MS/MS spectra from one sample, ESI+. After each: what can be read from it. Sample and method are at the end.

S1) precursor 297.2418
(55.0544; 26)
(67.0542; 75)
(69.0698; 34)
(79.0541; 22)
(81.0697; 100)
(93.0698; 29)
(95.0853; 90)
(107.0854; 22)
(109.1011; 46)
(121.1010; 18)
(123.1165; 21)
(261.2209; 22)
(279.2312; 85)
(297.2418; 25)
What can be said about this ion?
Ion formula C18H33O3+; adduct and structure open. Confidence 1.00. Eluted at 6.8 min.
Peaks:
  297.2418: precursor
  279.2312: C18H31O2+ (H2O lost)
  261.2209: C18H29O+ (2 H2O lost)
  123.1165: C9H15+
  121.1010: C9H13+
  109.1011: C8H13+
  107.0854: C8H11+
  95.0853: C7H11+
  93.0698: C7H9+
  81.0697: C6H9+
  79.0541: C6H7+
  69.0698: C5H9+
  67.0542: C5H7+
  55.0544: C4H7+

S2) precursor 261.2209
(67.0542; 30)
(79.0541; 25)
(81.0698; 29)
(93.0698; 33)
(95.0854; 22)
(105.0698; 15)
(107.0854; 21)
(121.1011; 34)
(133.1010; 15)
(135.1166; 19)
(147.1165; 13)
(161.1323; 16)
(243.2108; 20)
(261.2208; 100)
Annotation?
Ion formula C18H29O+; adduct and structure open. Confidence 1.00. Eluted at 6.8 min.
Peaks:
  261.2208: precursor
  243.2108: C18H27+ (H2O lost)
  161.1323: C12H17+
  147.1165: C11H15+
  135.1166: C10H15+
  133.1010: C10H13+
  121.1011: C9H13+
  107.0854: C8H11+
  105.0698: C8H9+
  95.0854: C7H11+
  93.0698: C7H9+
  81.0698: C6H9+
  79.0541: C6H7+
  67.0542: C5H7+

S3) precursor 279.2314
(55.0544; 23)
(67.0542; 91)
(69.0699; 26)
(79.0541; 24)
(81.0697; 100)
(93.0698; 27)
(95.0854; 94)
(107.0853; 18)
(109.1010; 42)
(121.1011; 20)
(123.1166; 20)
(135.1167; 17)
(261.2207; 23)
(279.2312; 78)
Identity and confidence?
Ion formula C18H31O2+; adduct and structure open. Class: Fatty Acyls. Confidence 1.00. Eluted at 6.8 min.
Peaks:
  279.2312: precursor
  261.2207: C18H29O+ (H2O lost)
  135.1167: C10H15+
  123.1166: C9H15+
  121.1011: C9H13+
  109.1010: C8H13+
  107.0853: C8H11+
  95.0854: C7H11+
  93.0698: C7H9+
  81.0697: C6H9+
  79.0541: C6H7+
  69.0699: C5H9+
  67.0542: C5H7+
  55.0544: C4H7+

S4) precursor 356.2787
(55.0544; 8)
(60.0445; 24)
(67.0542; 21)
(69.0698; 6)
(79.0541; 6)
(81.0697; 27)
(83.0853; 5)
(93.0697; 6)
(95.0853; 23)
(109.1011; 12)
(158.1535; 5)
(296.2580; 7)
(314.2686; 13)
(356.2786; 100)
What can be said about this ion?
Ion formula C20H38NO4+; adduct and structure open. Confidence 1.00. Eluted at 6.8 min.
Peaks:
  356.2786: precursor
  314.2686: C18H36NO3+ (C2H2O lost)
  296.2580: C18H34NO2+ (C2H4O2 lost)
  158.1535: C9H20NO+
  109.1011: C8H13+
  95.0853: C7H11+
  93.0697: C7H9+
  83.0853: C6H11+
  81.0697: C6H9+
  79.0541: C6H7+
  69.0698: C5H9+
  67.0542: C5H7+
  60.0445: C2H6NO+
  55.0544: C4H7+

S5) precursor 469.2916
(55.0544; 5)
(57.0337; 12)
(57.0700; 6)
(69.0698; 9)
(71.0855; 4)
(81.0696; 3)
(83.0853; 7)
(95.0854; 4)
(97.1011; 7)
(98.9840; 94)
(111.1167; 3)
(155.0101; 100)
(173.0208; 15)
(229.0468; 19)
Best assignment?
[M+H]+ of LPG O-16:1, C22H45O8P. Confidence 0.93. Eluted at 6.8 min.
Peaks:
  229.0468: C6H14O7P+
  173.0208: C3H10O6P+
  155.0101: C3H8O5P+
  98.9840: H4O4P+
  97.1011: C7H13+
  95.0854: C7H11+
  83.0853: C6H11+
  69.0698: C5H9+
  57.0700: C4H9+
  57.0337: C3H5O+
  55.0544: C4H7+

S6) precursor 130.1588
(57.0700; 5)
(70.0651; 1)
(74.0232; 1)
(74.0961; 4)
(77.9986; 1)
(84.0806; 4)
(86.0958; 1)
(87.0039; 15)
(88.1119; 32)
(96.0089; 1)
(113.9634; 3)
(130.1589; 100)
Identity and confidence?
Ion formula C8H20N+; adduct and structure open. Class: Organonitrogen compounds. Confidence 1.00. Eluted at 6.8 min.
Peaks:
  130.1589: precursor
  88.1119: C5H14N+ (C3H6 lost)
  74.0961: C4H12N+ (C4H8 lost)
  57.0700: C4H9+ (C4H11N lost)

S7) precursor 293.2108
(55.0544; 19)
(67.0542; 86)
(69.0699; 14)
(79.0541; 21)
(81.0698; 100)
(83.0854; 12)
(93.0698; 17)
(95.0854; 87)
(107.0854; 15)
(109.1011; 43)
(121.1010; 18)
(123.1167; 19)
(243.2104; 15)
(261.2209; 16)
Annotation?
Ion formula C18H29O3+; adduct and structure open. Class: Fatty Acyls. Confidence 1.00. Eluted at 6.8 min.
Peaks:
  123.1167: C9H15+
  121.1010: C9H13+
  109.1011: C8H13+
  107.0854: C8H11+
  95.0854: C7H11+
  93.0698: C7H9+
  83.0854: C6H11+
  81.0698: C6H9+
  79.0541: C6H7+
  69.0699: C5H9+
  67.0542: C5H7+
  55.0544: C4H7+

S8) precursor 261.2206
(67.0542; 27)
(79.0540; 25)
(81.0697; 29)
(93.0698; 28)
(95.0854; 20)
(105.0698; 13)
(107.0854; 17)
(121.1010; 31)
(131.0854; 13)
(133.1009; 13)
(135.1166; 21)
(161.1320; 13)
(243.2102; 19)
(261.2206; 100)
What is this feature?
Ion formula C18H29O+; adduct and structure open. Confidence 1.00. Eluted at 6.8 min.
Peaks:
  261.2206: precursor
  243.2102: C18H27+ (H2O lost)
  161.1320: C12H17+
  135.1166: C10H15+
  133.1009: C10H13+
  131.0854: C10H11+
  121.1010: C9H13+
  107.0854: C8H11+
  105.0698: C8H9+
  95.0854: C7H11+
  93.0698: C7H9+
  81.0697: C6H9+
  79.0540: C6H7+
  67.0542: C5H7+

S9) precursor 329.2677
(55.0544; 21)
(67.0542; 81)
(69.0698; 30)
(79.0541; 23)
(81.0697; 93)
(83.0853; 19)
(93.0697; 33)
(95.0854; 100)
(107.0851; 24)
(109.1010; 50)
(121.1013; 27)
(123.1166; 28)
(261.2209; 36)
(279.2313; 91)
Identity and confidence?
Ion formula C19H37O4+; adduct and structure open. Confidence 1.00. Eluted at 6.9 min.
Peaks:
  279.2313: C18H31O2+ (CH6O2 lost)
  261.2209: C18H29O+ (CH8O3 lost)
  123.1166: C9H15+
  121.1013: C9H13+
  109.1010: C8H13+
  107.0851: C8H11+
  95.0854: C7H11+
  93.0697: C7H9+
  83.0853: C6H11+
  81.0697: C6H9+
  79.0541: C6H7+
  69.0698: C5H9+
  67.0542: C5H7+
  55.0544: C4H7+

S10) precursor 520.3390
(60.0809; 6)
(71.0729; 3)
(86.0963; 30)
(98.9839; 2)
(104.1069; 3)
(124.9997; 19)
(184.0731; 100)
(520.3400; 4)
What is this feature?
Lipid: LPC 18:2 (C26H50NO7P, [M+H]+). Eluted at 6.9 min.
Peaks:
  520.3400: precursor
  184.0731: C5H15NO4P+
  124.9997: C2H6O4P+
  86.0963: C5H12N+
  60.0809: C3H10N+

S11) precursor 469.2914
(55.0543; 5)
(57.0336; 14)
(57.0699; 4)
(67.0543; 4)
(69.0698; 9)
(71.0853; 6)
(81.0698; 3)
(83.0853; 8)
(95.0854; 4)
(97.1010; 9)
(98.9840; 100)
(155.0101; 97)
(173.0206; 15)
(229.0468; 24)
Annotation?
[M+H]+ of LPG O-16:1, C22H45O8P. Confidence 0.93. Eluted at 6.9 min.
Peaks:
  229.0468: C6H14O7P+
  173.0206: C3H10O6P+
  155.0101: C3H8O5P+
  98.9840: H4O4P+
  97.1010: C7H13+
  83.0853: C6H11+
  71.0853: C5H11+
  69.0698: C5H9+
  57.0699: C4H9+
  57.0336: C3H5O+
  55.0543: C4H7+

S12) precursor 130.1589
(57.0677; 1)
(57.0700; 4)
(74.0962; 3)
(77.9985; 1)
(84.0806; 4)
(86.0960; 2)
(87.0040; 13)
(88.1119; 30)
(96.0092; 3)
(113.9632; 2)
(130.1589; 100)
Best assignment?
Ion formula C8H20N+; adduct and structure open. Class: Organonitrogen compounds. Confidence 0.92. Eluted at 6.9 min.
Peaks:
  130.1589: precursor
  88.1119: C5H14N+ (C3H6 lost)
  86.0960: C5H12N+ (C3H8 lost)
  74.0962: C4H12N+ (C4H8 lost)
  57.0700: C4H9+ (C4H11N lost)

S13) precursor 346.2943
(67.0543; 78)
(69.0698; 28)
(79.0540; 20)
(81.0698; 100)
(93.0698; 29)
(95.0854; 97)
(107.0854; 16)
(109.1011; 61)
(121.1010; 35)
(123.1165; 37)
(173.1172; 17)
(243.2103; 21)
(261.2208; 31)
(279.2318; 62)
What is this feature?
Likely formula C19H36O4 ([M+NH4]+, ion C19H40NO4+). Confidence 0.94. Eluted at 6.9 min.
Peaks:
  279.2318: C18H31O2+ (CH9NO2 lost)
  261.2208: C18H29O+ (CH11NO3 lost)
  243.2103: C18H27+
  173.1172: C9H17O3+
  123.1165: C9H15+
  121.1010: C9H13+
  109.1011: C8H13+
  107.0854: C8H11+
  95.0854: C7H11+
  93.0698: C7H9+
  81.0698: C6H9+
  79.0540: C6H7+
  69.0698: C5H9+
  67.0543: C5H7+

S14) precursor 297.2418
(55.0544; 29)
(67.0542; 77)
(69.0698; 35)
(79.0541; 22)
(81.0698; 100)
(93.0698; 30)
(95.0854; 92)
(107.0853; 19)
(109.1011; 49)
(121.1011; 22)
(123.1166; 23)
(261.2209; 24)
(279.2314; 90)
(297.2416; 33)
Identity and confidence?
Ion formula C18H33O3+; adduct and structure open. Confidence 1.00. Eluted at 6.9 min.
Peaks:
  297.2416: precursor
  279.2314: C18H31O2+ (H2O lost)
  261.2209: C18H29O+ (2 H2O lost)
  123.1166: C9H15+
  121.1011: C9H13+
  109.1011: C8H13+
  107.0853: C8H11+
  95.0854: C7H11+
  93.0698: C7H9+
  81.0698: C6H9+
  79.0541: C6H7+
  69.0698: C5H9+
  67.0542: C5H7+
  55.0544: C4H7+

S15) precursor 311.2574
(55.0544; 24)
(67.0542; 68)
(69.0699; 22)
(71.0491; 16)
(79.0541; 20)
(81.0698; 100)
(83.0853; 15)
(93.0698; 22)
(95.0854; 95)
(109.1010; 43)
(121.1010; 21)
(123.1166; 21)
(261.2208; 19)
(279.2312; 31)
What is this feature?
Ion formula C19H35O3+; adduct and structure open. Class: Fatty Acyls. Confidence 1.00. Eluted at 6.9 min.
Peaks:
  279.2312: C18H31O2+ (CH4O lost)
  261.2208: C18H29O+ (CH6O2 lost)
  123.1166: C9H15+
  121.1010: C9H13+
  109.1010: C8H13+
  95.0854: C7H11+
  93.0698: C7H9+
  83.0853: C6H11+
  81.0698: C6H9+
  79.0541: C6H7+
  71.0491: C4H7O+
  69.0699: C5H9+
  67.0542: C5H7+
  55.0544: C4H7+

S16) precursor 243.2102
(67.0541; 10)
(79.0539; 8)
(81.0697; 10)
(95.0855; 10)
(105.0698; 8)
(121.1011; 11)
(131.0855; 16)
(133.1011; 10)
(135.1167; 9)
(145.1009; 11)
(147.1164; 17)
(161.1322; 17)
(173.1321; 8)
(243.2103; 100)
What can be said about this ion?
Ion formula C18H27+; adduct and structure open. Confidence 1.00. Eluted at 6.9 min.
Peaks:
  243.2103: precursor
  173.1321: C13H17+ (C5H10 lost)
  161.1322: C12H17+ (C6H10 lost)
  147.1164: C11H15+ (C7H12 lost)
  145.1009: C11H13+ (C7H14 lost)
  135.1167: C10H15+
  133.1011: C10H13+
  131.0855: C10H11+
  121.1011: C9H13+
  105.0698: C8H9+
  95.0855: C7H11+
  81.0697: C6H9+
  79.0539: C6H7+
  67.0541: C5H7+

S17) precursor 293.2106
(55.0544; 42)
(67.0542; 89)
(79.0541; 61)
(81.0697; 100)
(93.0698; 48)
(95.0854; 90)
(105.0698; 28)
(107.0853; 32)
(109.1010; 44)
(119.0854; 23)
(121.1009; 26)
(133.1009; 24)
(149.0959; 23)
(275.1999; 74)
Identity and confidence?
Ion formula C18H29O3+; adduct and structure open. Class: Fatty Acyls. Confidence 1.00. Eluted at 6.9 min.
Peaks:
  275.1999: C18H27O2+ (H2O lost)
  149.0959: C10H13O+
  133.1009: C10H13+
  121.1009: C9H13+
  119.0854: C9H11+
  109.1010: C8H13+
  107.0853: C8H11+
  105.0698: C8H9+
  95.0854: C7H11+
  93.0698: C7H9+
  81.0697: C6H9+
  79.0541: C6H7+
  67.0542: C5H7+
  55.0544: C4H7+

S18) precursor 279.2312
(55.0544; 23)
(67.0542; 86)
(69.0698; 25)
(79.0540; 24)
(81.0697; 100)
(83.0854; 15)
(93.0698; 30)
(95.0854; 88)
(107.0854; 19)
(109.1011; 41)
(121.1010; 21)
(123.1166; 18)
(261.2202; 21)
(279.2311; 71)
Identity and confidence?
Ion formula C18H31O2+; adduct and structure open. Class: Fatty Acyls. Confidence 1.00. Eluted at 6.9 min.
Peaks:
  279.2311: precursor
  261.2202: C18H29O+ (H2O lost)
  123.1166: C9H15+
  121.1010: C9H13+
  109.1011: C8H13+
  107.0854: C8H11+
  95.0854: C7H11+
  93.0698: C7H9+
  83.0854: C6H11+
  81.0697: C6H9+
  79.0540: C6H7+
  69.0698: C5H9+
  67.0542: C5H7+
  55.0544: C4H7+

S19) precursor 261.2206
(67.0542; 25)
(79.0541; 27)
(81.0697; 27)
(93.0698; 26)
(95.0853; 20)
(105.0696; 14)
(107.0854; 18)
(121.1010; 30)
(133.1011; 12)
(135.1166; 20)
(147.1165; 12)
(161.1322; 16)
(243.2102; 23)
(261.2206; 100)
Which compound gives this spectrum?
Ion formula C18H29O+; adduct and structure open. Confidence 1.00. Eluted at 6.9 min.
Peaks:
  261.2206: precursor
  243.2102: C18H27+ (H2O lost)
  161.1322: C12H17+
  147.1165: C11H15+
  135.1166: C10H15+
  133.1011: C10H13+
  121.1010: C9H13+
  107.0854: C8H11+
  105.0696: C8H9+
  95.0853: C7H11+
  93.0698: C7H9+
  81.0697: C6H9+
  79.0541: C6H7+
  67.0542: C5H7+

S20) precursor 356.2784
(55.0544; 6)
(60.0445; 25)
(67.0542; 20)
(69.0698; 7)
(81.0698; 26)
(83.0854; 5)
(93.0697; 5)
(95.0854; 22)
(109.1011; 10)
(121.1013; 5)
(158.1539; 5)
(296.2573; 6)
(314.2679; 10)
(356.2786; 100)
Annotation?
Ion formula C20H38NO4+; adduct and structure open. Confidence 1.00. Eluted at 6.9 min.
Peaks:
  356.2786: precursor
  314.2679: C18H36NO3+ (C2H2O lost)
  296.2573: C18H34NO2+ (C2H4O2 lost)
  158.1539: C9H20NO+
  121.1013: C9H13+
  109.1011: C8H13+
  95.0854: C7H11+
  93.0697: C7H9+
  83.0854: C6H11+
  81.0698: C6H9+
  69.0698: C5H9+
  67.0542: C5H7+
  60.0445: C2H6NO+
  55.0544: C4H7+

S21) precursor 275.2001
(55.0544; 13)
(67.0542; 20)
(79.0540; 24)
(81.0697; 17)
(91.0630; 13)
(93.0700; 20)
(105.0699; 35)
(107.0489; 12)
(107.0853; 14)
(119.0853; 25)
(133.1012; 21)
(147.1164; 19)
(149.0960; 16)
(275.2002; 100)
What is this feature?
Ion formula C18H27O2+; adduct and structure open. Confidence 1.00. Eluted at 6.9 min.
Peaks:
  275.2002: precursor
  149.0960: C10H13O+
  147.1164: C11H15+
  133.1012: C10H13+
  119.0853: C9H11+
  107.0853: C8H11+
  107.0489: C7H7O+
  105.0699: C8H9+
  93.0700: C7H9+
  81.0697: C6H9+
  79.0540: C6H7+
  67.0542: C5H7+
  55.0544: C4H7+

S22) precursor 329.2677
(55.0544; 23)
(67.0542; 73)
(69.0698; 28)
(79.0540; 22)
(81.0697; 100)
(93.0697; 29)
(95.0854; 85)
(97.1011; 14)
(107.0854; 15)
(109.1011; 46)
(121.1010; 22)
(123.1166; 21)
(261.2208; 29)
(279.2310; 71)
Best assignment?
Ion formula C19H37O4+; adduct and structure open. Confidence 1.00. Eluted at 6.9 min.
Peaks:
  279.2310: C18H31O2+ (CH6O2 lost)
  261.2208: C18H29O+ (CH8O3 lost)
  123.1166: C9H15+
  121.1010: C9H13+
  109.1011: C8H13+
  107.0854: C8H11+
  97.1011: C7H13+
  95.0854: C7H11+
  93.0697: C7H9+
  81.0697: C6H9+
  79.0540: C6H7+
  69.0698: C5H9+
  67.0542: C5H7+
  55.0544: C4H7+

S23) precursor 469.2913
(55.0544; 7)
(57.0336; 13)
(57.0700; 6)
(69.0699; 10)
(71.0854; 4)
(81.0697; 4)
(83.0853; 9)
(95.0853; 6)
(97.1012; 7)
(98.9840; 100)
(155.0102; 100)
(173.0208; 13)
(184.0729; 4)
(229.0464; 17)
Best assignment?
[M+H]+ of LPG O-16:1, C22H45O8P. Confidence 0.93. Eluted at 6.9 min.
Peaks:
  229.0464: C6H14O7P+
  173.0208: C3H10O6P+
  155.0102: C3H8O5P+
  98.9840: H4O4P+
  97.1012: C7H13+
  95.0853: C7H11+
  83.0853: C6H11+
  81.0697: C6H9+
  71.0854: C5H11+
  69.0699: C5H9+
  57.0700: C4H9+
  57.0336: C3H5O+
  55.0544: C4H7+

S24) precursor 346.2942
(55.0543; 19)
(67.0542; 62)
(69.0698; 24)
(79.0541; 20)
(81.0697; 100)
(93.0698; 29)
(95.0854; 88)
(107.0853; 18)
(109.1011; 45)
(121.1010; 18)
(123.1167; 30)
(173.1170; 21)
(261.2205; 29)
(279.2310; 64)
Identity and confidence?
Likely formula C19H36O4 ([M+NH4]+, ion C19H40NO4+). Confidence 0.94. Eluted at 6.9 min.
Peaks:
  279.2310: C18H31O2+ (CH9NO2 lost)
  261.2205: C18H29O+ (CH11NO3 lost)
  173.1170: C9H17O3+
  123.1167: C9H15+
  121.1010: C9H13+
  109.1011: C8H13+
  107.0853: C8H11+
  95.0854: C7H11+
  93.0698: C7H9+
  81.0697: C6H9+
  79.0541: C6H7+
  69.0698: C5H9+
  67.0542: C5H7+
  55.0543: C4H7+

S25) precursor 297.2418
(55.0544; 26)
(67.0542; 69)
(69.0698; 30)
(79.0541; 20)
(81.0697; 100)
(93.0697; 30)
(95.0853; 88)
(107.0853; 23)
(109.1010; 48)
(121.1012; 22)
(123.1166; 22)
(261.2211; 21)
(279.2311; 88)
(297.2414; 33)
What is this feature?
Ion formula C18H33O3+; adduct and structure open. Confidence 1.00. Eluted at 6.9 min.
Peaks:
  297.2414: precursor
  279.2311: C18H31O2+ (H2O lost)
  261.2211: C18H29O+ (2 H2O lost)
  123.1166: C9H15+
  121.1012: C9H13+
  109.1010: C8H13+
  107.0853: C8H11+
  95.0853: C7H11+
  93.0697: C7H9+
  81.0697: C6H9+
  79.0541: C6H7+
  69.0698: C5H9+
  67.0542: C5H7+
  55.0544: C4H7+

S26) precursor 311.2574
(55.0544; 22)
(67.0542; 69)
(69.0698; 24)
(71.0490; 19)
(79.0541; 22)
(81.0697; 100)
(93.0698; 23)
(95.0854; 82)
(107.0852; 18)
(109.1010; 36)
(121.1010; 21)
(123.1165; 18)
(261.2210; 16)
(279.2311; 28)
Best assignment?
Ion formula C19H35O3+; adduct and structure open. Class: Fatty Acyls. Confidence 1.00. Eluted at 6.9 min.
Peaks:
  279.2311: C18H31O2+ (CH4O lost)
  261.2210: C18H29O+ (CH6O2 lost)
  123.1165: C9H15+
  121.1010: C9H13+
  109.1010: C8H13+
  107.0852: C8H11+
  95.0854: C7H11+
  93.0698: C7H9+
  81.0697: C6H9+
  79.0541: C6H7+
  71.0490: C4H7O+
  69.0698: C5H9+
  67.0542: C5H7+
  55.0544: C4H7+

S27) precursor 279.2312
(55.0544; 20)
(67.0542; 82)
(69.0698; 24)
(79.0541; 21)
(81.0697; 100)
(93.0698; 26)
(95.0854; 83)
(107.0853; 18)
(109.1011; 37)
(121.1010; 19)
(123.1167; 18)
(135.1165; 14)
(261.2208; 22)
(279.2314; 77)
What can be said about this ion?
Ion formula C18H31O2+; adduct and structure open. Class: Fatty Acyls. Confidence 1.00. Eluted at 7.0 min.
Peaks:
  279.2314: precursor
  261.2208: C18H29O+ (H2O lost)
  135.1165: C10H15+
  123.1167: C9H15+
  121.1010: C9H13+
  109.1011: C8H13+
  107.0853: C8H11+
  95.0854: C7H11+
  93.0698: C7H9+
  81.0697: C6H9+
  79.0541: C6H7+
  69.0698: C5H9+
  67.0542: C5H7+
  55.0544: C4H7+

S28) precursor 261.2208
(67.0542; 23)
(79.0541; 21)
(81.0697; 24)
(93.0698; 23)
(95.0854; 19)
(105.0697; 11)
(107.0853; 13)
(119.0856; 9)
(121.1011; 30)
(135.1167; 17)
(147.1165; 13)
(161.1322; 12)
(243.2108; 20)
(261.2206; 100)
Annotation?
Ion formula C18H29O+; adduct and structure open. Confidence 1.00. Eluted at 7.0 min.
Peaks:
  261.2206: precursor
  243.2108: C18H27+ (H2O lost)
  161.1322: C12H17+
  147.1165: C11H15+
  135.1167: C10H15+
  121.1011: C9H13+
  119.0856: C9H11+
  107.0853: C8H11+
  105.0697: C8H9+
  95.0854: C7H11+
  93.0698: C7H9+
  81.0697: C6H9+
  79.0541: C6H7+
  67.0542: C5H7+

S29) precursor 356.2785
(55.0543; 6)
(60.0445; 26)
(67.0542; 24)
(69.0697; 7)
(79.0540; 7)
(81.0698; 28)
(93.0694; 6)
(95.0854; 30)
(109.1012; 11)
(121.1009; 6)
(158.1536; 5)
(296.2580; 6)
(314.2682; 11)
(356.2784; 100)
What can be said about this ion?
Ion formula C20H38NO4+; adduct and structure open. Confidence 1.00. Eluted at 7.0 min.
Peaks:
  356.2784: precursor
  314.2682: C18H36NO3+ (C2H2O lost)
  296.2580: C18H34NO2+ (C2H4O2 lost)
  158.1536: C9H20NO+
  121.1009: C9H13+
  109.1012: C8H13+
  95.0854: C7H11+
  93.0694: C7H9+
  81.0698: C6H9+
  79.0540: C6H7+
  69.0697: C5H9+
  67.0542: C5H7+
  60.0445: C2H6NO+
  55.0543: C4H7+

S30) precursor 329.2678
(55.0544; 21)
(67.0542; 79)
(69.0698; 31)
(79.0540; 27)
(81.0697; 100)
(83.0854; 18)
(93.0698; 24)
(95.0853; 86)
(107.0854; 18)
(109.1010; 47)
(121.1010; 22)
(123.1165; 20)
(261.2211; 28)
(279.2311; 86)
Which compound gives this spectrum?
Likely formula C19H36O4 ([M+H]+, ion C19H37O4+). Confidence 0.87. Eluted at 7.0 min.
Peaks:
  279.2311: C18H31O2+ (CH6O2 lost)
  261.2211: C18H29O+ (CH8O3 lost)
  123.1165: C9H15+
  121.1010: C9H13+
  109.1010: C8H13+
  107.0854: C8H11+
  95.0853: C7H11+
  93.0698: C7H9+
  83.0854: C6H11+
  81.0697: C6H9+
  79.0540: C6H7+
  69.0698: C5H9+
  67.0542: C5H7+
  55.0544: C4H7+

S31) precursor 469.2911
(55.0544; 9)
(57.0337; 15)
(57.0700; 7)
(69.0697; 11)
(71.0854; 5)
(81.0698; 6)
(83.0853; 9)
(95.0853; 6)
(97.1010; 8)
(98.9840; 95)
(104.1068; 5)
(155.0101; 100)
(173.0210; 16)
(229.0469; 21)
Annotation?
[M+H]+ of LPG O-16:1, C22H45O8P. Confidence 0.93. Eluted at 7.0 min.
Peaks:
  229.0469: C6H14O7P+
  173.0210: C3H10O6P+
  155.0101: C3H8O5P+
  98.9840: H4O4P+
  97.1010: C7H13+
  95.0853: C7H11+
  83.0853: C6H11+
  81.0698: C6H9+
  71.0854: C5H11+
  69.0697: C5H9+
  57.0700: C4H9+
  57.0337: C3H5O+
  55.0544: C4H7+

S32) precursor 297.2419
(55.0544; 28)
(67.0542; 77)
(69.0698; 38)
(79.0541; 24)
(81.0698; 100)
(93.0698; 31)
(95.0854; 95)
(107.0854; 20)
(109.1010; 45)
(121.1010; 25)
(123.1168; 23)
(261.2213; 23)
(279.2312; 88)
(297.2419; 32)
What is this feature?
Lipid FA 18:2;O (C18H32O3, [M+H]+), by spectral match. Compound class: fatty acid. Eluted at 7.0 min.
Peaks:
  297.2419: precursor
  279.2312: C18H31O2+ (H2O lost)
  261.2213: C18H29O+ (2 H2O lost)
  123.1168: C9H15+
  121.1010: C9H13+
  109.1010: C8H13+
  107.0854: C8H11+
  95.0854: C7H11+
  93.0698: C7H9+
  81.0698: C6H9+
  79.0541: C6H7+
  69.0698: C5H9+
  67.0542: C5H7+
  55.0544: C4H7+

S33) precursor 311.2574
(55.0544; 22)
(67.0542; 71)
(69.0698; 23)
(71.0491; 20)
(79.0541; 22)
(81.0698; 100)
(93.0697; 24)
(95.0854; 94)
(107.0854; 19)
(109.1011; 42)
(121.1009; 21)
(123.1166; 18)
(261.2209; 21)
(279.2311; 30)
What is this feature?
Ion formula C19H35O3+; adduct and structure open. Class: Fatty Acyls. Confidence 1.00. Eluted at 7.0 min.
Peaks:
  279.2311: C18H31O2+ (CH4O lost)
  261.2209: C18H29O+ (CH6O2 lost)
  123.1166: C9H15+
  121.1009: C9H13+
  109.1011: C8H13+
  107.0854: C8H11+
  95.0854: C7H11+
  93.0697: C7H9+
  81.0698: C6H9+
  79.0541: C6H7+
  71.0491: C4H7O+
  69.0698: C5H9+
  67.0542: C5H7+
  55.0544: C4H7+

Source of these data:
Organism or sample type: Mus musculus
Mass spectrometer: Q Exactive
This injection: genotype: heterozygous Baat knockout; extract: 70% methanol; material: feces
Study: BAAT knockout mouse metabolome
